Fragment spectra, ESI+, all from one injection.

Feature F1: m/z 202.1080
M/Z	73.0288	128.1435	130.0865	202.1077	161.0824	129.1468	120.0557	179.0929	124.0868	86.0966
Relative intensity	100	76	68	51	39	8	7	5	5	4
label	C3H5O2+	-	C6H12NO2+ (C3H4O2 lost)	C9H16NO4+ (precursor)	-	-	-	-	-	C5H12N+
Interpretation: The ion is C9H16NO4+. Retention time: 8.0 min.

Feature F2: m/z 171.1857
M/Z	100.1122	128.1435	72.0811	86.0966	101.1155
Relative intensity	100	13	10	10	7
label	C6H14N+ (C4H9N lost)	C8H18N+ (C2H5N lost)	C4H10N+ (C6H13N lost)	C5H12N+ (C5H11N lost)	-
Interpretation: C10H23N2+; most likely C10H22N2 as [M+H]+. No structure assigned. Retention time: 8.1 min.

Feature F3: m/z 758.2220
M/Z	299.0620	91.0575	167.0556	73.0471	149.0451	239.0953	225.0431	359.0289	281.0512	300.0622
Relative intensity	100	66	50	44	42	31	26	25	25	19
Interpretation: No annotation. Retention time: 8.1 min.

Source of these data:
Organism: Homo sapiens
Mass spectrometer: Q Exactive
Material: human milk
Repository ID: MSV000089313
